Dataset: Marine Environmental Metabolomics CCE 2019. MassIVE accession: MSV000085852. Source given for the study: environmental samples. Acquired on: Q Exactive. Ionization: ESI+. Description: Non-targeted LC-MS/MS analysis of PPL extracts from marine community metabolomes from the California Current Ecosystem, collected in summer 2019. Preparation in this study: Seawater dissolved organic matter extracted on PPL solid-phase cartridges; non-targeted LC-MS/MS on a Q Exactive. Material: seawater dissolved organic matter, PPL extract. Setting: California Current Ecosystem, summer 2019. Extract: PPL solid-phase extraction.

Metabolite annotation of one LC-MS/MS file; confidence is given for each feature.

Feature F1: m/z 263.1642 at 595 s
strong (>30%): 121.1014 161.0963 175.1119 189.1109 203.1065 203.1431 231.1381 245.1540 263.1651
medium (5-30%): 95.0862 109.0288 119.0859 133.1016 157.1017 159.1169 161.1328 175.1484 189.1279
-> Ion formula C16H23O3+; adduct and structure open. (p = 1.00).
Peak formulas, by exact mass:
  m/z 263.1651 precursor
  m/z 245.1540 C16H21O2+ (loss of H2O)
  m/z 231.1381 C15H19O2+ (loss of CH4O)
  m/z 203.1431 C14H19O+ (loss of C2H4O2)
  m/z 203.1065 C13H15O2+ (loss of C3H8O)
  m/z 189.1279 C13H17O+ (loss of C3H6O2)
  m/z 175.1484 C13H19+ (loss of C3H4O3)
  m/z 175.1119 C12H15O+ (loss of C4H8O2)
  m/z 161.1328 C12H17+
  m/z 161.0963 C11H13O+
  m/z 159.1169 C12H15+
  m/z 133.1016 C10H13+
  m/z 121.1014 C9H13+
  m/z 119.0859 C9H11+
  m/z 109.0288 C6H5O2+
  m/z 95.0862 C7H11+

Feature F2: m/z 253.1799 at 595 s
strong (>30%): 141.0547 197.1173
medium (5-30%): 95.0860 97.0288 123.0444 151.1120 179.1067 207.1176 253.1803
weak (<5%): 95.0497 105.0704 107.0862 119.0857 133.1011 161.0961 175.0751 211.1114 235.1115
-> Likely formula C15H24O3 ([M+H]+, ion C15H25O3+). (p = 0.93).
Peak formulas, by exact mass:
  m/z 253.1803 precursor
  m/z 197.1173 C11H17O3+ (loss of C4H8)
  m/z 179.1067 C11H15O2+ (loss of C4H10O)
  m/z 151.1120 C10H15O+
  m/z 141.0547 C7H9O3+
  m/z 123.0444 C7H7O2+
  m/z 119.0857 C9H11+
  m/z 97.0288 C5H5O2+
  m/z 95.0860 C7H11+
  m/z 95.0497 C6H7O+

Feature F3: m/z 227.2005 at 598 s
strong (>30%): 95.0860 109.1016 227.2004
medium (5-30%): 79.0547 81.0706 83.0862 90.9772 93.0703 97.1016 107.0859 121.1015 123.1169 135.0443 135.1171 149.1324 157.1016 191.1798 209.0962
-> Ion formula C14H27O2+; adduct and structure open. (p = 1.00).
Peak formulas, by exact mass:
  m/z 227.2004 precursor
  m/z 191.1798 C14H23+ (loss of 2 H2O)
  m/z 149.1324 C11H17+ (loss of C3H10O2)
  m/z 123.1169 C9H15+
  m/z 121.1015 C9H13+
  m/z 109.1016 C8H13+
  m/z 107.0859 C8H11+
  m/z 97.1016 C7H13+
  m/z 95.0860 C7H11+
  m/z 93.0703 C7H9+
  m/z 83.0862 C6H11+
  m/z 81.0706 C6H9+
  m/z 79.0547 C6H7+

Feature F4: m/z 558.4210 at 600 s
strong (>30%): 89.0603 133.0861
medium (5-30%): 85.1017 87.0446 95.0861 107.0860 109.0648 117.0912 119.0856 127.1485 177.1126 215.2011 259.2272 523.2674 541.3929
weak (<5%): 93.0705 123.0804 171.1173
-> Likely formula C27H56O10 ([M+NH4]+, ion C27H60NO10+). Class: Organooxygen compounds. (p = 0.97).
Candidates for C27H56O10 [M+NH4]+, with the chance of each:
  0.19 CCCCCCCCCOCCOCCOCCOCCOCCOCCOCCOCCOCCO
  0.81 something else
Peak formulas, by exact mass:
  m/z 259.2272 C15H31O3+
  m/z 215.2011 C13H27O2+
  m/z 177.1126 C8H17O4+
  m/z 171.1173 C13H15+
  m/z 133.0861 C6H13O3+
  m/z 127.1485 C9H19+
  m/z 123.0804 C8H11O+
  m/z 119.0856 C9H11+
  m/z 117.0912 C6H13O2+
  m/z 109.0648 C7H9O+
  m/z 107.0860 C8H11+
  m/z 95.0861 C7H11+
  m/z 93.0705 C7H9+
  m/z 89.0603 C4H9O2+
  m/z 87.0446 C4H7O2+
  m/z 85.1017 C6H13+

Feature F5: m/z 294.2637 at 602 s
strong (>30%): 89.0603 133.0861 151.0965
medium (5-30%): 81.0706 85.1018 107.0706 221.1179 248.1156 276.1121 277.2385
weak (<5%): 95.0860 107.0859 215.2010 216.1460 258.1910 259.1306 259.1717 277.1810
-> Likely formula C15H32O4 ([M+NH4]+, ion C15H36NO4+). Class: Organooxygen compounds. (p = 0.98).
Candidates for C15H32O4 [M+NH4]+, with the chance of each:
  0.45 2-[2-(2-nonoxyethoxy)ethoxy]ethanol, CCCCCCCCCOCCOCCOCCO
  0.04 2-[2-[2-(7-methyloctoxy)ethoxy]ethoxy]ethanol, CC(C)CCCCCCOCCOCCOCCO
  0.51 something else
Peak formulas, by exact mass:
  m/z 277.2385 C15H33O4+ (loss of NH3)
  m/z 215.2010 C13H27O2+ (loss of C2H9NO2)
  m/z 151.0965 C6H15O4+
  m/z 107.0706 C4H11O3+
  m/z 85.1018 C6H13+
  m/z 81.0706 C6H9+

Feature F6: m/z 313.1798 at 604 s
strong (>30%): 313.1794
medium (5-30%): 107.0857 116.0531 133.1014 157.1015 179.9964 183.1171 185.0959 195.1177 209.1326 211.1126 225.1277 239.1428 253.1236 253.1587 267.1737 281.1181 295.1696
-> Ion formula C20H25O3+; adduct and structure open. (p = 0.97).
Peak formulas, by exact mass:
  m/z 313.1794 precursor
  m/z 295.1696 C20H23O2+ (loss of H2O)
  m/z 253.1587 C18H21O+ (loss of C2H4O2)
  m/z 253.1236 C17H17O2+ (loss of C3H8O)
  m/z 239.1428 C17H19O+ (loss of C3H6O2)
  m/z 225.1277 C16H17O+ (loss of C4H8O2)
  m/z 211.1126 C15H15O+
  m/z 209.1326 C16H17+
  m/z 195.1177 C15H15+
  m/z 185.0959 C13H13O+
  m/z 183.1171 C14H15+
  m/z 133.1014 C10H13+
  m/z 107.0857 C8H11+

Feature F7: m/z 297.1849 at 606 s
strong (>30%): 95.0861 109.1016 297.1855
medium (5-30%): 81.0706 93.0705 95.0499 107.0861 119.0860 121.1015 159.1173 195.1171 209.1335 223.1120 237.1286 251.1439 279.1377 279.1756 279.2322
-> Ion formula C20H25O2+; adduct and structure open. (p = 1.00).
Peak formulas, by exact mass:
  m/z 297.1855 precursor
  m/z 279.1756 C20H23O+ (loss of H2O)
  m/z 251.1439 C18H19O+ (loss of C2H6O)
  m/z 237.1286 C17H17O+ (loss of C3H8O)
  m/z 223.1120 C16H15O+ (loss of C4H10O)
  m/z 209.1335 C16H17+ (loss of C4H8O2)
  m/z 195.1171 C15H15+
  m/z 159.1173 C12H15+
  m/z 121.1015 C9H13+
  m/z 119.0860 C9H11+
  m/z 109.1016 C8H13+
  m/z 107.0861 C8H11+
  m/z 95.0861 C7H11+
  m/z 95.0499 C6H7O+
  m/z 93.0705 C7H9+
  m/z 81.0706 C6H9+

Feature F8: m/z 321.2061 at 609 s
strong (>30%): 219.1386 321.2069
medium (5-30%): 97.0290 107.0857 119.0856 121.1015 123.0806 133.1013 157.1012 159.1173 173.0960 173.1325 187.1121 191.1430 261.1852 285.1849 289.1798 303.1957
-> Ion formula C19H29O4+; adduct and structure open. (p = 1.00).
Peak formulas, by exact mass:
  m/z 321.2069 precursor
  m/z 303.1957 C19H27O3+ (loss of H2O)
  m/z 289.1798 C18H25O3+ (loss of CH4O)
  m/z 285.1849 C19H25O2+ (loss of 2 H2O)
  m/z 261.1852 C17H25O2+ (loss of C2H4O2)
  m/z 219.1386 C14H19O2+
  m/z 191.1430 C13H19O+
  m/z 187.1121 C13H15O+
  m/z 173.1325 C13H17+
  m/z 159.1173 C12H15+
  m/z 133.1013 C10H13+
  m/z 123.0806 C8H11O+
  m/z 121.1015 C9H13+
  m/z 119.0856 C9H11+
  m/z 107.0857 C8H11+
  m/z 97.0290 C5H5O2+
